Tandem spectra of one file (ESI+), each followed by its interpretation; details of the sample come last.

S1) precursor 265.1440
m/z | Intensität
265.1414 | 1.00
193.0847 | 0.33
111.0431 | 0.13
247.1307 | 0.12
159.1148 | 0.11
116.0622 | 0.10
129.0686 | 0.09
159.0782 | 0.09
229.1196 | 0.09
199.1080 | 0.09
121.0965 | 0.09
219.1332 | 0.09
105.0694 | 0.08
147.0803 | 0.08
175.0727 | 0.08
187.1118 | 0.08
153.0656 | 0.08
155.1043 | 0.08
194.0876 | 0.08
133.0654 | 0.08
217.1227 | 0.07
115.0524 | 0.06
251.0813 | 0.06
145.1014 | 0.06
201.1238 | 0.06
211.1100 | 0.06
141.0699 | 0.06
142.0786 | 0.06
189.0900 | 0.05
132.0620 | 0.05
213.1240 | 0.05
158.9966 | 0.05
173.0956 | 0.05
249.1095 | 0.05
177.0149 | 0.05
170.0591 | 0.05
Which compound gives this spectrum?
The ion is C15H21O4+. (p = 0.93). RT = 2.5 min.
Peak assignments: 265.1414 precursor | 249.1095 C14H17O4+ loss of CH4 | 247.1307 C15H19O3+ loss of H2O | 229.1196 C15H17O2+ loss of 2 H2O | 217.1227 C14H17O2+ loss of CH4O2 | 211.1100 C15H15O+ loss of 3 H2O | 193.0847 C11H13O3+ loss of C4H8O | 189.0900 C12H13O2+ loss of C3H8O2 | 187.1118 C13H15O+ loss of C2H6O3 | 175.0727 C11H11O2+ loss of C4H10O2 | 173.0956 C12H13O+ loss of C3H8O3 | 159.1148 C12H15+ loss of C3H6O4 | 159.0782 C11H11O+ loss of C4H10O3 | 155.1043 C9H15O2+ loss of C6H6O2 | 147.0803 C10H11O+ loss of C5H10O3 | 145.1014 C11H13+ loss of C4H8O4 | 141.0699 C11H9+ loss of C4H12O4 | 133.0654 C9H9O+ loss of C6H12O3 | 129.0686 C10H9+ loss of C5H12O4 | 115.0524 C9H7+ loss of C6H14O4 | 111.0431 C6H7O2+ loss of C9H14O2 | 105.0694 C8H9+ loss of C7H12O4

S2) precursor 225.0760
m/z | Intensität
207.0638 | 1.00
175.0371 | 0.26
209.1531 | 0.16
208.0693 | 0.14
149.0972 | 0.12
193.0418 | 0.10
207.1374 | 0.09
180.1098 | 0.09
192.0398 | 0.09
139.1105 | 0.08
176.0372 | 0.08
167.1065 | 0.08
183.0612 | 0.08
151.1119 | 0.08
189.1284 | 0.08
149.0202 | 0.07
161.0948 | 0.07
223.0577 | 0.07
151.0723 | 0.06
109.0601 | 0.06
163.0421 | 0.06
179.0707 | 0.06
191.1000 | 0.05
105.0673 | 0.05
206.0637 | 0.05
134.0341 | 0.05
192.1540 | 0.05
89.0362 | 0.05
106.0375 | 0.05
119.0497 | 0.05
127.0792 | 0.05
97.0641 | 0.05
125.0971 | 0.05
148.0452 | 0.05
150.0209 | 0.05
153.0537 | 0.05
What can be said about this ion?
The ion is C11H13O5+. (p = 0.99). RT = 2.8 min.
Candidates for C11H12O5 [M+H]+, with the chance of each: 0.09 Sinapic acid, COc1cc(C=CC(=O)O)cc(OC)c1O | 0.06 3-(3-hydroxy-4,5-dimethoxyphenyl)prop-2-enoic acid, COc1cc(C=CC(=O)O)cc(O)c1OC | 0.85 none of these
Peak assignments: 207.0638 C11H11O4+ loss of H2O | 179.0707 C10H11O3+ loss of CH2O2 | 175.0371 C10H7O3+ loss of CH6O2 | 153.0537 C8H9O3+ loss of C3H4O2 | 125.0971 C8H13O+ loss of C3O4 | 119.0497 C8H7O+ loss of C3H6O4 | 97.0641 C6H9O+ loss of C5H4O4 | 89.0362 C7H5+ loss of C4H8O5

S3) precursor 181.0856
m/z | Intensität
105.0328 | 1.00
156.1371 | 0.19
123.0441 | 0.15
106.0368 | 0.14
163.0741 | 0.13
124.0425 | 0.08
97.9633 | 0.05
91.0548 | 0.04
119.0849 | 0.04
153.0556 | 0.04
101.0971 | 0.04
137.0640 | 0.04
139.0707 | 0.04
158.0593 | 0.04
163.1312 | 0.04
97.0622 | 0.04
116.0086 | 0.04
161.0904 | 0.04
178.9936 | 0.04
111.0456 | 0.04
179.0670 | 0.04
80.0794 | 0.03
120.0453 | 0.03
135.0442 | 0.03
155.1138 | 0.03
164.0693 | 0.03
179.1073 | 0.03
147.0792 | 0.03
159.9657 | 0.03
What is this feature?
Likely formula C10H12O3 ([M+H]+, ion C10H13O3+). (p = 0.91). RT = 3.4 min.
Candidates for C10H12O3 [M+H]+, with the chance of each: 0.38 2-hydroxypropyl benzoate, CC(O)COC(=O)c1ccccc1 | 0.62 none of these
Peak assignments: 163.0741 C10H11O2+ loss of H2O | 153.0556 C8H9O3+ loss of C2H4 | 123.0441 C7H7O2+ loss of C3H6O | 119.0849 C9H11+ loss of CH2O3 | 105.0328 C7H5O+ loss of C3H8O2 | 91.0548 C7H7+ loss of C3H6O3

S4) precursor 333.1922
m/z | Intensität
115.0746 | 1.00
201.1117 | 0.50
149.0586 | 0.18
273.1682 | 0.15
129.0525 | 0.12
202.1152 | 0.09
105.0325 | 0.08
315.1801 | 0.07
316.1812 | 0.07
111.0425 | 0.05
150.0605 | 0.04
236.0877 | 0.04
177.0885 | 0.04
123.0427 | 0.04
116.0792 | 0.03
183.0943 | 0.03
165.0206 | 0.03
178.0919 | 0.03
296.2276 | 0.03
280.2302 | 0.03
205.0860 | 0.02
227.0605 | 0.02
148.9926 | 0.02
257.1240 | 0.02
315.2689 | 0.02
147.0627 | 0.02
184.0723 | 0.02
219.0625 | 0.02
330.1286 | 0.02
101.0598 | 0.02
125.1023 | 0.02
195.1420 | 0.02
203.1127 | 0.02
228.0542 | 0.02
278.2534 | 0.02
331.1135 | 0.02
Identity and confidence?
Likely formula C16H28O7 ([M+H]+, ion C16H29O7+). (p = 0.92). RT = 4.2 min.
Peak assignments: 315.1801 C16H27O6+ loss of H2O | 273.1682 C14H25O5+ loss of C2H4O2 | 201.1117 C10H17O4+ loss of C6H12O3 | 177.0885 C11H13O2+ loss of C5H16O5 | 149.0586 C9H9O2+ loss of C7H20O5 | 129.0525 C6H9O3+ | 115.0746 C6H11O2+ | 111.0425 C6H7O2+ | 105.0325 C7H5O+

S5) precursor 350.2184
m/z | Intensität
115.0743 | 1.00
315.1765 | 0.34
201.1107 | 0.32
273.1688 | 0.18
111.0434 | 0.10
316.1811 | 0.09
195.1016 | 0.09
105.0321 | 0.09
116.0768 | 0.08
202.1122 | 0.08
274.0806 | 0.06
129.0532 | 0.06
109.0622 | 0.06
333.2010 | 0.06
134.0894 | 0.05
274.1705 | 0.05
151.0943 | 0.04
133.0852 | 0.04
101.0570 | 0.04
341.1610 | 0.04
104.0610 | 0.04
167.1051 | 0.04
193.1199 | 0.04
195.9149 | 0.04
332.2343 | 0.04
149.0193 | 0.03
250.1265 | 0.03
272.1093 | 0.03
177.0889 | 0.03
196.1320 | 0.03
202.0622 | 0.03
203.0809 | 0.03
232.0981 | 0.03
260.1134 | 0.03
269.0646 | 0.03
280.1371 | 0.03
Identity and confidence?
Likely formula C16H28O7 ([M+NH4]+, ion C16H32NO7+). (p = 0.92). RT = 4.2 min.
Peak assignments: 315.1765 C16H27O6+ loss of H2O + NH3 | 273.1688 C14H25O5+ loss of C2H7NO2 | 201.1107 C10H17O4+ loss of C6H15NO3 | 151.0943 C6H15O4+ loss of C10H17NO3 | 129.0532 C6H9O3+ | 115.0743 C6H11O2+ | 111.0434 C6H7O2+ | 105.0321 C7H5O+

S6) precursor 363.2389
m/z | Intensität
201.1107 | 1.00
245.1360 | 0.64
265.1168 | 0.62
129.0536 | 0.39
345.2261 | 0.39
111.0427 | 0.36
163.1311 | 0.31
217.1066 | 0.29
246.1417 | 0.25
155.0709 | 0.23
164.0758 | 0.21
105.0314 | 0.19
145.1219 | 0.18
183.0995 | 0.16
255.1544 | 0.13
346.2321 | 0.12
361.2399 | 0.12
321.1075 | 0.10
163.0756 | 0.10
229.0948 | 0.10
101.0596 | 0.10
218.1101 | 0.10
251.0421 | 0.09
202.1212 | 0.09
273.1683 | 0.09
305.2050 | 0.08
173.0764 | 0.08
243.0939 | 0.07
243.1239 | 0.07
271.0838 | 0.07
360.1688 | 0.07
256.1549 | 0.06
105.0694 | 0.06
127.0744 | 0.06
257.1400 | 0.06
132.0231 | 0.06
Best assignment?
Likely formula C18H34O7 ([M+H]+, ion C18H35O7+). (p = 0.97). RT = 4.7 min.
Peak assignments: 345.2261 C18H33O6+ loss of H2O | 273.1683 C14H25O5+ loss of C4H10O2 | 245.1360 C12H21O5+ loss of C6H14O2 | 217.1066 C10H17O5+ loss of C8H18O2 | 201.1107 C10H17O4+ loss of C8H18O3 | 183.0995 C10H15O3+ loss of C8H20O4 | 163.1311 C8H19O3+ | 163.0756 C10H11O2+ | 155.0709 C8H11O3+ | 145.1219 C8H17O2+ | 129.0536 C6H9O3+ | 127.0744 C7H11O2+ | 111.0427 C6H7O2+ | 105.0694 C8H9+ | 105.0314 C7H5O+ | 101.0596 C5H9O2+

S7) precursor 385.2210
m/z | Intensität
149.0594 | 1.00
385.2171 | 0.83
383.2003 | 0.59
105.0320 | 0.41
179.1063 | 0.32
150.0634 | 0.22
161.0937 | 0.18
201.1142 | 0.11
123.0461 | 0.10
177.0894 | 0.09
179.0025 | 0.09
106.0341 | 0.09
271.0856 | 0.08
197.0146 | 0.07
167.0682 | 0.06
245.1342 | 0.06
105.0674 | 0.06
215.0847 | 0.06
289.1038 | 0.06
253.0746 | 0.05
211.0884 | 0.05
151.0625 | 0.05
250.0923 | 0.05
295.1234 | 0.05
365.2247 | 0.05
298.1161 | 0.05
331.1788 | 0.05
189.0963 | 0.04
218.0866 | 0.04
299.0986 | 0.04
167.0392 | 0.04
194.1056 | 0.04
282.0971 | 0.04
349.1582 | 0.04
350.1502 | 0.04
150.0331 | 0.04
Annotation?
Likely formula C18H34O7 ([M+Na]+, ion C18H34NaO7+). Another ion of the same compound would help confirm this. (p = 0.91). RT = 4.7 min.
Peak assignments: 385.2171 precursor | 179.1063 C11H15O2+ | 149.0594 C9H9O2+

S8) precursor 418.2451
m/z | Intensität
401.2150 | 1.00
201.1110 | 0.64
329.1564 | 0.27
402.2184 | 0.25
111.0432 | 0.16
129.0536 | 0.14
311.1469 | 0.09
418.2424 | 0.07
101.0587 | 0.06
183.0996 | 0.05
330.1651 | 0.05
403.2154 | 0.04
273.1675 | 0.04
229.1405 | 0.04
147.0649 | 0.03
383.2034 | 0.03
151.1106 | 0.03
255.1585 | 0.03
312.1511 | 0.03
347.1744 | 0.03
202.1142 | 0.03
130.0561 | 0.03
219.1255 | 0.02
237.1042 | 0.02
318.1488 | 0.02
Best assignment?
The ion is C20H36NO8+. (p = 1.00). RT = 5.0 min.
Peak assignments: 418.2424 precursor | 401.2150 C20H33O8+ loss of NH3 | 329.1564 C16H25O7+ loss of C4H11NO | 201.1110 C10H17O4+ | 183.0996 C10H15O3+ | 129.0536 C6H9O3+ | 111.0432 C6H7O2+ | 101.0587 C5H9O2+

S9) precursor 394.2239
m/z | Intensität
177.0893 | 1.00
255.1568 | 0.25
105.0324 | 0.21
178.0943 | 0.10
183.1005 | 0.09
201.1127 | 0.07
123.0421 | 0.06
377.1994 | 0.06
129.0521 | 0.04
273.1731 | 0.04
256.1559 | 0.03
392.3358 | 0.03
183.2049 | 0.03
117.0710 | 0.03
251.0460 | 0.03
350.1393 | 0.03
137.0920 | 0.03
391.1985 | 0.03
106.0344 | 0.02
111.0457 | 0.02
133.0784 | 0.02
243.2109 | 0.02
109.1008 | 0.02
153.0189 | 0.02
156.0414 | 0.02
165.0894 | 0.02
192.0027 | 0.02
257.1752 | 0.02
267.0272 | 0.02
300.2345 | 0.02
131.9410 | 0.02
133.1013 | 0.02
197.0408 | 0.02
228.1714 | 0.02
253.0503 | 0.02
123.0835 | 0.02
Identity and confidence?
Likely formula C21H28O6 ([M+NH4]+, ion C21H32NO6+). (p = 0.91). RT = 6.3 min.
Peak assignments: 255.1568 C14H23O4+ loss of C7H9NO2 | 201.1127 C10H17O4+ loss of C11H15NO2 | 183.1005 C10H15O3+ | 177.0893 C11H13O2+ | 129.0521 C6H9O3+ | 123.0421 C7H7O2+ | 105.0324 C7H5O+

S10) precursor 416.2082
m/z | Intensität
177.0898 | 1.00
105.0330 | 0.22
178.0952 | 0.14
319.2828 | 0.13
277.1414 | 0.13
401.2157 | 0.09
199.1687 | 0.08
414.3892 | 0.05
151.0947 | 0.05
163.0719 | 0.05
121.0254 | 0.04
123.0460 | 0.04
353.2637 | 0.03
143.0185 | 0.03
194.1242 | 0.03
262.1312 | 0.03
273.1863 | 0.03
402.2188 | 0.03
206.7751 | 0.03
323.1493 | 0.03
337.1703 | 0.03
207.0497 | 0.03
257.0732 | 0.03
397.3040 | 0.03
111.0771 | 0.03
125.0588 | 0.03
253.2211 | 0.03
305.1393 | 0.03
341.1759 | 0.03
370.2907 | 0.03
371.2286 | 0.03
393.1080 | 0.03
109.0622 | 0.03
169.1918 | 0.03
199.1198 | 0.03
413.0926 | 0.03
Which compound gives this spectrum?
The ion is C21H31NNaO6+. Another ion of the same compound would help confirm this. (p = 0.92). RT = 6.3 min.
Peak assignments: 199.1687 C12H23O2+ | 177.0898 C11H13O2+ | 163.0719 C8H12NaO2+ | 151.0947 C6H15O4+ | 121.0254 C5H6NaO2+ | 105.0330 C7H5O+

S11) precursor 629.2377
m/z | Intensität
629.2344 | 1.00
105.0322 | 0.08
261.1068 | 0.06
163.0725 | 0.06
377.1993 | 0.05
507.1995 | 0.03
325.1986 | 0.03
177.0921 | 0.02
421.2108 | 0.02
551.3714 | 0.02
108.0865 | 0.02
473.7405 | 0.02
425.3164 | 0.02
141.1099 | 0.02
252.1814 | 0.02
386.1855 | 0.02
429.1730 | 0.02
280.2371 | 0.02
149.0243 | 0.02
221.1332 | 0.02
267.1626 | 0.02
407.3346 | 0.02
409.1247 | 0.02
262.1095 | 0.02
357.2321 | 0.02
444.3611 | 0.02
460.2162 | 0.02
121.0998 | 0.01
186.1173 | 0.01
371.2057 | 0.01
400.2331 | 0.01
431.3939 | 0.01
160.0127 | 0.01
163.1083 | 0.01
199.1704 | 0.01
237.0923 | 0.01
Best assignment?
Likely formula C34H38O10 ([M+Na]+, ion C34H38NaO10+). Another ion of the same compound would help confirm this. (p = 0.91). RT = 7.0 min.
Peak assignments: 629.2344 precursor | 261.1068 C13H18NaO4+ | 237.0923 C16H13O2+ | 221.1332 C17H17+ | 199.1704 C12H23O2+ | 163.1083 C9H16NaO+ | 149.0243 C8H5O3+

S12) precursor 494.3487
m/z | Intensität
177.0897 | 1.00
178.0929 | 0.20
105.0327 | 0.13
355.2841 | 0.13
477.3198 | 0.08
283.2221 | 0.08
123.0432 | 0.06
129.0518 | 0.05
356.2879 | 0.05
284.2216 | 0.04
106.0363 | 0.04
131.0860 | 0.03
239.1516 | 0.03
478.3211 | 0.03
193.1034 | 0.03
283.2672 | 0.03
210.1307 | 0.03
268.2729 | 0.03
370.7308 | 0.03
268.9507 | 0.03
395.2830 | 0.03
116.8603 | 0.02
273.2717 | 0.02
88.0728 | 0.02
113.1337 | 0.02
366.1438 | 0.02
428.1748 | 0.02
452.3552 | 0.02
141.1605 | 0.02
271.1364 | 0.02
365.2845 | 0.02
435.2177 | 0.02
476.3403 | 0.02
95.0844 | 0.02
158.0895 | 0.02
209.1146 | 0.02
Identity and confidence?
Likely formula C28H44O6 ([M+NH4]+, ion C28H48NO6+). (p = 0.93). RT = 8.2 min.
Peak assignments: 477.3198 C28H45O6+ loss of NH3 | 355.2841 C21H39O4+ loss of C7H9NO2 | 283.2221 C17H31O3+ | 177.0897 C11H13O2+ | 123.0432 C7H7O2+ | 105.0327 C7H5O+

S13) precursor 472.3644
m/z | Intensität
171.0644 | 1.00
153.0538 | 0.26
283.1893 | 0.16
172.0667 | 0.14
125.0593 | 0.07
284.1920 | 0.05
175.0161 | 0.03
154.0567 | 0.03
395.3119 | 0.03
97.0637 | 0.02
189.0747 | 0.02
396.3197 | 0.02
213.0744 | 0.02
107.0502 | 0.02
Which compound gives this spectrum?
Likely formula C26H46O6 ([M+NH4]+, ion C26H50NO6+). (p = 0.91). RT = 8.4 min.
Peak assignments: 283.1893 C16H27O4+ loss of C10H23NO2 | 171.0644 C8H11O4+ | 153.0538 C8H9O3+ | 125.0593 C7H9O2+

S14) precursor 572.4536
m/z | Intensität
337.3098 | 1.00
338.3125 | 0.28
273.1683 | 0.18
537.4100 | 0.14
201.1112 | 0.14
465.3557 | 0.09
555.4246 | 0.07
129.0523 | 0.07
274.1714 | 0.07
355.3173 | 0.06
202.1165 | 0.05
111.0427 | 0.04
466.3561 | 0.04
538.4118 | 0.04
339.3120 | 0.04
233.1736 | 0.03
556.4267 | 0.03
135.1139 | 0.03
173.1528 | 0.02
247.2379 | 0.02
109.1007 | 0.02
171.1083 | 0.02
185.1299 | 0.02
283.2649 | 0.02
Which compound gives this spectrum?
Likely formula C32H58O7 ([M+NH4]+, ion C32H62NO7+). (p = 0.96). RT = 8.7 min.
Peak assignments: 555.4246 C32H59O7+ loss of NH3 | 537.4100 C32H57O6+ loss of H2O + NH3 | 355.3173 C22H43O3+ | 337.3098 C22H41O2+ | 273.1683 C14H25O5+ | 201.1112 C10H17O4+ | 129.0523 C6H9O3+ | 111.0427 C6H7O2+

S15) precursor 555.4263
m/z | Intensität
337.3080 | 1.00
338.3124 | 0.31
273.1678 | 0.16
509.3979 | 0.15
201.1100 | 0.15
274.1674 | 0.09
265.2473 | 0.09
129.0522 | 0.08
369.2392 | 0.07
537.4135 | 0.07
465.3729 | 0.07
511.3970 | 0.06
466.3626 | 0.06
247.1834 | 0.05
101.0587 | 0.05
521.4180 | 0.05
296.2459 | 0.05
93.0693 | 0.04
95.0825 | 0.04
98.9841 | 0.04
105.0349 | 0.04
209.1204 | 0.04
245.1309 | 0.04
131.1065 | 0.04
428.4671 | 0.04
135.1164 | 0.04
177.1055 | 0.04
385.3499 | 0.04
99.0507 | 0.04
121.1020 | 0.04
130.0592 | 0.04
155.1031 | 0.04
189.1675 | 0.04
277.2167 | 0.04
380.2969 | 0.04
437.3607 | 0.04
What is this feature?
The ion is C32H59O7+. Another ion of the same compound would help confirm this. (p = 0.95). RT = 8.7 min.
Peak assignments: 537.4135 C32H57O6+ loss of H2O | 511.3970 C30H55O6+ loss of C2H4O | 337.3080 C22H41O2+ | 273.1678 C14H25O5+ | 245.1309 C19H17+ | 201.1100 C10H17O4+ | 129.0522 C6H9O3+ | 101.0587 C5H9O2+ | 93.0693 C7H9+

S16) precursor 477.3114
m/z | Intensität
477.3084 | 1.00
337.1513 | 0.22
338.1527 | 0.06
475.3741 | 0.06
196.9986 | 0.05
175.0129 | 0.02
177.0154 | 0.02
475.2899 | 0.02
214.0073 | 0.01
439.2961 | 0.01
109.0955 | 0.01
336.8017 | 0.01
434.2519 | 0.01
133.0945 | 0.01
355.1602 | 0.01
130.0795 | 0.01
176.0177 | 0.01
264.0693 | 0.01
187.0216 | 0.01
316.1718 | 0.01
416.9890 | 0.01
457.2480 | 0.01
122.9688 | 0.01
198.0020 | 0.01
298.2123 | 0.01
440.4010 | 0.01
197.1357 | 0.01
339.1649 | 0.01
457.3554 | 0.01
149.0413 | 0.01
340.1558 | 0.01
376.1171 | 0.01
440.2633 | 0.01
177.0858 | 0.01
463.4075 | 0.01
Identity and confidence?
Likely formula C26H47O4P ([M+Na]+, ion C26H47NaO4P+). (p = 0.91). RT = 8.8 min.
Candidates for C26H47O4P [M+Na]+, with the chance of each: 0.41 bis(8-methylnonyl) phenyl phosphate, CC(C)CCCCCCCOP(=O)(OCCCCCCCC(C)C)Oc1ccccc1 | 0.22 didecyl phenyl phosphate, CCCCCCCCCCOP(=O)(OCCCCCCCCCC)Oc1ccccc1 | 0.05 (4-hydroxyphenyl) bis(8-methylnonyl) phosphite, CC(C)CCCCCCCOP(OCCCCCCCC(C)C)Oc1ccc(O)cc1 | 0.32 none of these
Peak assignments: 477.3084 precursor | 337.1513 C16H27NaO4P+ loss of C10H20

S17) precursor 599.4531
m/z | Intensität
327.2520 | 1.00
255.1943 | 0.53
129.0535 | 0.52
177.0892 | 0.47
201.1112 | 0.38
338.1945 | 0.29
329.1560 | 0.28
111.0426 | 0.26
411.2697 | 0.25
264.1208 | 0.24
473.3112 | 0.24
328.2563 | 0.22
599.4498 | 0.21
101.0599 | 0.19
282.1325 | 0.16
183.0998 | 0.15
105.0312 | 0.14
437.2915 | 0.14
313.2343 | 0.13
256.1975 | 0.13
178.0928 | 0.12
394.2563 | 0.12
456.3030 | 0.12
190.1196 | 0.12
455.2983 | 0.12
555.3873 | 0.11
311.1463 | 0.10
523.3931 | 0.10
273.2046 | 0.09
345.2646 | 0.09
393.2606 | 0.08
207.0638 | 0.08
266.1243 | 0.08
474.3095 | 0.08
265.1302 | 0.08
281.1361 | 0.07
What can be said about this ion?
Likely formula C34H62O8 ([M+H]+, ion C34H63O8+). Class: Fatty Acyls. (p = 0.92). RT = 9.0 min.
Peak assignments: 599.4498 precursor | 555.3873 C31H55O8+ loss of C3H8 | 523.3931 C31H55O6+ loss of C3H8O2 | 473.3112 C25H45O8+ loss of C9H18 | 455.2983 C25H43O7+ loss of C9H20O | 411.2697 C23H39O6+ loss of C11H24O2 | 345.2646 C19H37O5+ | 329.1560 C16H25O7+ | 327.2520 C19H35O4+ | 313.2343 C18H33O4+ | 311.1463 C16H23O6+ | 281.1361 C15H21O5+ | 273.2046 C15H29O4+ | 255.1943 C15H27O3+ | 207.0638 C11H11O4+ | 201.1112 C10H17O4+ | 183.0998 C10H15O3+ | 177.0892 C11H13O2+ | 129.0535 C6H9O3+ | 111.0426 C6H7O2+ | 105.0312 C7H5O+ | 101.0599 C5H9O2+

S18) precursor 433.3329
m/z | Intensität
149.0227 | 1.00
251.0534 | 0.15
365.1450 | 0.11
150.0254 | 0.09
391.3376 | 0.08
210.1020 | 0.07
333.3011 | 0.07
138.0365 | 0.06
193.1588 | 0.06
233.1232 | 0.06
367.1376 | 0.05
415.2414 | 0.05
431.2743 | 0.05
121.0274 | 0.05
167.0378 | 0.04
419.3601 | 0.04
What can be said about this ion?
The ion is C27H45O4+. (p = 0.93). RT = 9.4 min.
Peak assignments: 333.3011 C19H41O4+ loss of C8H4 | 193.1588 C13H21O+ | 149.0227 C8H5O3+ | 121.0274 C7H5O2+

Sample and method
Source: Homo sapiens
Instrument: maXis
Study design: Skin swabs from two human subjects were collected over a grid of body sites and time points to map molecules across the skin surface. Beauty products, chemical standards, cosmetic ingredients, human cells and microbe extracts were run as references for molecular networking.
Material: skin swab
Title: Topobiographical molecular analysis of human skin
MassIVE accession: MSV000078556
